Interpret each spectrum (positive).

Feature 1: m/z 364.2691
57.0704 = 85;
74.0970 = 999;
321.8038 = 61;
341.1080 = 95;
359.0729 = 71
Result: Composition C18H38NO6+; not identified further. RT = 1.7 min.
Peak assignments: 74.0970 C4H12N+; 57.0704 C4H9+

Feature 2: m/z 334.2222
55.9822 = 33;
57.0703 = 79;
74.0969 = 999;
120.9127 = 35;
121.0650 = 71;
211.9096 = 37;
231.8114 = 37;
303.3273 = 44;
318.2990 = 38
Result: Composition C16H32NO6+; not identified further. RT = 2.4 min.
Peak assignments: 121.0650 C8H9O+; 74.0969 C4H12N+; 57.0703 C4H9+

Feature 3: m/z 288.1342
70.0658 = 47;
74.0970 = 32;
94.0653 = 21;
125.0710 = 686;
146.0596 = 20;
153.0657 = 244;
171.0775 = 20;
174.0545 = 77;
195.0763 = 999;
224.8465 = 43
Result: Composition C15H18N3O3+; not identified further. RT = 2.4 min.
Peak assignments: 195.0763 C9H11N2O3+; 174.0545 C10H8NO2+; 153.0657 C7H9N2O2+; 125.0710 C6H9N2O+; 70.0658 C4H8N+

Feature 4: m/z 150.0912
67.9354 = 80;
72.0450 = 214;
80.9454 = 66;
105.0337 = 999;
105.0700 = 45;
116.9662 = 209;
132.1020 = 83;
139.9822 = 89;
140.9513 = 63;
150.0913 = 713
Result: Composition C9H12NO+; not identified further. This ion alone may not settle the call. RT = 2.5 min.
Peak assignments: 150.0913 C9H12NO+ (precursor); 105.0700 C8H9+; 105.0337 C7H5O+; 72.0450 C3H6NO+

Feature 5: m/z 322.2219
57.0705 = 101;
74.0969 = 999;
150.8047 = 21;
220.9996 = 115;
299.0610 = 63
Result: Composition C15H32NO6+; not identified further. RT = 2.6 min.
Peak assignments: 74.0969 C4H12N+; 57.0705 C4H9+

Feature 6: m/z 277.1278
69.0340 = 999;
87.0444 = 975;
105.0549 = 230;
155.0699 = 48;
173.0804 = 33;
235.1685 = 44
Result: Likely formula C12H20O7 ([M+H]+, ion C12H21O7+). Likely class: Carboxylic acids and derivatives. RT = 2.8 min.
Chance of each structure for C12H20O7 [M+H]+: 3R-[3R-(3R-Hydroxybutyryloxy)-butyryloxy)buteric acid, CC(O)CC(=O)OC(C)CC(=O)OC(C)CC(=O)O 0.61; not listed 0.39
Peak assignments: 155.0699 C8H11O3+; 105.0549 C4H9O3+; 87.0444 C4H7O2+; 69.0340 C4H5O+

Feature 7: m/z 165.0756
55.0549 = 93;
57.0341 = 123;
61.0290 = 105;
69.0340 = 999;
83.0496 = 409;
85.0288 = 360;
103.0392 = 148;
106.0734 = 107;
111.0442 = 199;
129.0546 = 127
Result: Composition C6H13O5+; not identified further. Likely class: Organooxygen compounds. RT = 2.8 min.
Chance of each structure: Mannitol, OCC(O)C(O)C(O)C(O)CO as [M+H-H2O]+ 0.30; 1,5-anhydro-glucitol, OCC1OCC(O)C(O)C1O as [M+H]+ 0.08; 2-(hydroxymethyl)pentane-1,2,3,4,5-pentol, OCC(O)C(O)C(O)(CO)CO as [M+H-H2O]+ 0.04; OCC(O)C(O)C(O)CC(O)O as [M+H-H2O]+ (in silico) 0.03; not listed 0.55
Peak assignments: 129.0546 C6H9O3+; 111.0442 C6H7O2+; 103.0392 C4H7O3+; 85.0288 C4H5O2+; 83.0496 C5H7O+; 69.0340 C4H5O+; 61.0290 C2H5O2+; 57.0341 C3H5O+; 55.0549 C4H7+

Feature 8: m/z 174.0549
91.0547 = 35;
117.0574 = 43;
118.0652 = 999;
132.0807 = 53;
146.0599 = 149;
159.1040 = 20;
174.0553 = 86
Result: Composition C10H8NO2+; not identified further. RT = 2.8 min.
Peak assignments: 174.0553 C10H8NO2+ (precursor); 146.0599 C9H8NO+; 118.0652 C8H8N+

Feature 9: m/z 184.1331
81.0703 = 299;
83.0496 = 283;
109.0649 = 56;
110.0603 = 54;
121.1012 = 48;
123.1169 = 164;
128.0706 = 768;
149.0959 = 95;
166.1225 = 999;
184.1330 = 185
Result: Likely formula C10H17NO2 ([M+H]+, ion C10H18NO2+). RT = 2.8 min.
Peak assignments: 184.1330 C10H18NO2+ (precursor); 166.1225 C10H16NO+; 149.0959 C10H13O+; 128.0706 C6H10NO2+; 123.1169 C9H15+; 121.1012 C9H13+; 110.0603 C6H8NO+; 109.0649 C7H9O+; 83.0496 C5H7O+; 81.0703 C6H9+

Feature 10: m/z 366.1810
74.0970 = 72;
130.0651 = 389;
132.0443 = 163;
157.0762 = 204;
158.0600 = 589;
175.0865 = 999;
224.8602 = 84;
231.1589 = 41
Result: Tentative composition C21H24N3O3+. RT = 2.8 min.
Peak assignments: 175.0865 C10H11N2O+; 158.0600 C10H8NO+; 157.0762 C10H9N2+; 132.0443 C8H6NO+; 130.0651 C9H8N+; 74.0970 C4H12N+

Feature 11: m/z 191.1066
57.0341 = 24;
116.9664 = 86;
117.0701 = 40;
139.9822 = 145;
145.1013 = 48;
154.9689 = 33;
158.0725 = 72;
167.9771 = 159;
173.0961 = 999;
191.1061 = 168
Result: Composition C12H15O2+; not identified further. RT = 3.2 min.
Chance of each structure for C12H14O2 [M+H]+: Ligustilide, CCCC=C1OC(=O)C2=C1CCC=C2 0.14; not listed 0.86
Peak assignments: 191.1061 C12H15O2+ (precursor); 173.0961 C12H13O+; 145.1013 C11H13+

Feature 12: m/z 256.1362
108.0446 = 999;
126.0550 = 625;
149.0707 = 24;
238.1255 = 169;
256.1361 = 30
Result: C13H22NO2S+ fits the precursor and fragments; [M+H]+ of C13H21NO2S. Structure not assigned. RT = 3.3 min.
Peak assignments: 256.1361 C13H22NO2S+ (precursor); 238.1255 C13H20NOS+; 126.0550 C6H8NO2+; 108.0446 C6H6NO+

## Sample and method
Organism: Bacillus subtilis
Instrument: Q Exactive HF
Preparation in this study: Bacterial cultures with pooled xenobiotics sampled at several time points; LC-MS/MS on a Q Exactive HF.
Sample: method: Q Exactive HF; time: time point 0
Title: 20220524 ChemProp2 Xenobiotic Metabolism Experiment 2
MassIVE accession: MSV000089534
